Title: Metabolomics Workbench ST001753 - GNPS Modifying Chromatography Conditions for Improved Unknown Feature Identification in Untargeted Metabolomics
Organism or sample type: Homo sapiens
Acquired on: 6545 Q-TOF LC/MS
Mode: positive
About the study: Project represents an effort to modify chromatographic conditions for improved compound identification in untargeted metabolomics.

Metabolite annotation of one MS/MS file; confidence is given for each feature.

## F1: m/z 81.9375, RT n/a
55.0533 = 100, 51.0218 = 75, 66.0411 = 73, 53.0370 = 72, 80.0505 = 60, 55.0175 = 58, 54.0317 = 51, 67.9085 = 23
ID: No annotation.

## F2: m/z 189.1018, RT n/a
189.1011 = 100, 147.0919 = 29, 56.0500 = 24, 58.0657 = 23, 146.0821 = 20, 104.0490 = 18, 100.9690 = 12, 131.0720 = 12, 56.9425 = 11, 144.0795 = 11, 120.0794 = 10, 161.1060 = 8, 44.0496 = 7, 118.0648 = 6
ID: Formula C11H12N2O, ion [M+H]+. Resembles Antipyrine (O=c1cc(C)n(C)n1-c1ccccc1) but not peak for peak; possibly an isomer.
Fragment ions: 189.1011: precursor; 161.1060: C10H13N2+ loss of CO; 147.0919: C9H11N2+ loss of C2H2O; 144.0795: C10H10N+ loss of CH3NO; 131.0720: C9H9N+•; 118.0648: C8H8N+ loss of C3H5NO; 104.0490: C7H6N+ loss of C4H7NO; 58.0657: C3H8N+ loss of C8H5NO; 56.0500: C3H6N+ loss of C8H7NO

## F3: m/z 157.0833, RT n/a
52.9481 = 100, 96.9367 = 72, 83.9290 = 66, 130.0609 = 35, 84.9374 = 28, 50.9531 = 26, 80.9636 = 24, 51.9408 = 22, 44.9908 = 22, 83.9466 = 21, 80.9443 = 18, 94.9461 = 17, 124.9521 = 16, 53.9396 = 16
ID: No annotation.

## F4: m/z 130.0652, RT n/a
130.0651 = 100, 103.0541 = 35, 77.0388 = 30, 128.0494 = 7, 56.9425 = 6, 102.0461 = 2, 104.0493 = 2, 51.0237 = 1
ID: The ion is C9H8N+. Estimated probability 1.00.
Fragment ions: 130.0651: precursor; 104.0493: C7H6N+ loss of C2H2; 103.0541: C8H7+ loss of HCN; 77.0388: C6H5+ loss of C3H3N

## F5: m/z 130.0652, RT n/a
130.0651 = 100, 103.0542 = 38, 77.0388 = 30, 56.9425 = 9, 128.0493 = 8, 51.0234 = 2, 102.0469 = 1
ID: The ion is C9H8N+. Estimated probability 1.00.
Fragment ions: 130.0651: precursor; 103.0542: C8H7+ loss of HCN; 77.0388: C6H5+ loss of C3H3N; 51.0234: C4H3+ loss of C5H5N

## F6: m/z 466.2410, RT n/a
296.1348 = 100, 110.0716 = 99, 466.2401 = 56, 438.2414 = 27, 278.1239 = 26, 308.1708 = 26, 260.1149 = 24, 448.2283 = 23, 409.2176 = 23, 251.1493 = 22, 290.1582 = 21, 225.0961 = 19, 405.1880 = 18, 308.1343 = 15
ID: Ion C20H32N7O6+, likely [M+H]+ of C20H31N7O6; structure open. Likely class: Carboxylic acids and derivatives. Estimated probability 0.95.
Fragment ions: 466.2401: precursor; 448.2283: C20H30N7O5+ loss of H2O; 409.2176: C18H29N6O5+ loss of C2H3NO; 405.1880: C18H25N6O5+ loss of C2H7NO; 308.1708: C14H22N5O3+ loss of C6H10N2O3; 308.1343: C13H18N5O4+ loss of C7H14N2O2; 296.1348: C12H18N5O4+ loss of C8H14N2O2; 290.1582: C13H24NO6+ loss of C7H8N6; 278.1239: C12H16N5O3+ loss of C8H16N2O3; 260.1149: C14H16N2O3+•; 225.0961: C7H11N7O2+•; 110.0716: C5H8N3+

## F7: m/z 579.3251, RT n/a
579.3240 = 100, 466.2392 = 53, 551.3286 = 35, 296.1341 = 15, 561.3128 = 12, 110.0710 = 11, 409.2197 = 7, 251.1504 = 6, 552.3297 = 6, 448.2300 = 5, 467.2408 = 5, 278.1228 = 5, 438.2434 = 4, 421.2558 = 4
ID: Ion C26H43N8O7+, likely [M+H]+ of C26H42N8O7; structure open. Likely class: Carboxylic acids and derivatives. Estimated probability 0.95.
Fragment ions: 579.3240: precursor; 561.3128: C26H41N8O6+ loss of H2O; 551.3286: C25H43N8O6+ loss of CO; 466.2392: C20H32N7O6+ loss of C6H11NO; 438.2434: C19H32N7O5+ loss of C7H11NO2; 296.1341: C12H18N5O4+; 278.1228: C11H20NO7+; 251.1504: C12H19N4O2+; 110.0710: C5H8N3+

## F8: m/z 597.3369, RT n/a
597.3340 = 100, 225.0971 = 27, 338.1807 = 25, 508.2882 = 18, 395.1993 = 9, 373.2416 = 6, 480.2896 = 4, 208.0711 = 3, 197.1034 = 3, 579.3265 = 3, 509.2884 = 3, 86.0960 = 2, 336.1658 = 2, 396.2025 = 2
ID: Ion C26H45N8O8+, likely [M+H]+ of C26H44N8O8; structure open. Likely class: Polypeptides. Estimated probability 0.91.
Fragment ions: 597.3340: precursor; 395.1993: C12H27N8O7+; 373.2416: C15H31N7O4+•; 208.0711: C9H10N3O3+; 197.1034: C8H13N4O2+; 86.0960: C5H12N+

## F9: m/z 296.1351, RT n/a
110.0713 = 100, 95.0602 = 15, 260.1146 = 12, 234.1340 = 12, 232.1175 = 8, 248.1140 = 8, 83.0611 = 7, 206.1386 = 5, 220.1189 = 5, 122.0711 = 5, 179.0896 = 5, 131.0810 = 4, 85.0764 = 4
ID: Best ion formula, uncertain: C12H18N5O4+. Estimated probability 0.78.
Fragment ions: 260.1146: C12H14N5O2+ loss of 2 H2O; 248.1140: C11H14N5O2+ loss of CH4O2; 234.1340: C11H16N5O+ loss of CH2O3; 220.1189: C10H14N5O+ loss of C2H4O3; 206.1386: C10H16N5+ loss of C2H2O4; 131.0810: C5H11N2O2+ loss of C7H7N3O2; 122.0711: C6H8N3+ loss of C6H10N2O4; 110.0713: C5H8N3+ loss of C7H10N2O4; 95.0602: C5H7N2+; 85.0764: C4H9N2+; 83.0611: C4H7N2+

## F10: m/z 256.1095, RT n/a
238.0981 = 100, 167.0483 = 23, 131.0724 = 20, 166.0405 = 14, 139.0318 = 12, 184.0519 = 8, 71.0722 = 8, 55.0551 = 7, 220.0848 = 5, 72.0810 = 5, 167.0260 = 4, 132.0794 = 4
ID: Putatively Radafaxine (C13H18ClNO2, [M+H]+): CC1NC(C)(C)COC1(O)c1cccc(Cl)c1. Class: Organoheterocyclic compounds / Oxazinanes.
Fragment ions: 238.0981: C13H17ClNO+ loss of H2O; 184.0519: C9H11ClNO+ loss of C4H8O; 167.0483: C9H10ClN+•; 167.0260: C9H8ClO+ loss of C4H11NO; 166.0405: C9H9ClN+ loss of C4H10O2; 131.0724: C9H9N+•; 72.0810: C4H10N+ loss of C9H9ClO2

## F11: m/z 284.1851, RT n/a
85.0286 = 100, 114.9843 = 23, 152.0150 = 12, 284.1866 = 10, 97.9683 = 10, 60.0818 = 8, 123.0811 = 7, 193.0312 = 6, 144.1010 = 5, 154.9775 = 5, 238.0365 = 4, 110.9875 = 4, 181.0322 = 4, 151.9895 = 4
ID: No annotation.

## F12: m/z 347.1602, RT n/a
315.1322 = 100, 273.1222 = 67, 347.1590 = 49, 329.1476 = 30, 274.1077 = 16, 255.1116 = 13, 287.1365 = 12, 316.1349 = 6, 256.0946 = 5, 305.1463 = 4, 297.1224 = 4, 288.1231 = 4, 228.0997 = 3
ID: The ion is C18H23N2O5+. Estimated probability 0.99.
Fragment ions: 347.1590: precursor; 329.1476: C18H21N2O4+ loss of H2O; 315.1322: C17H19N2O4+ loss of CH4O; 274.1077: C15H16NO4+ loss of C3H7NO; 273.1222: C15H17N2O3+ loss of C3H6O2; 255.1116: C15H15N2O2+ loss of C3H8O3
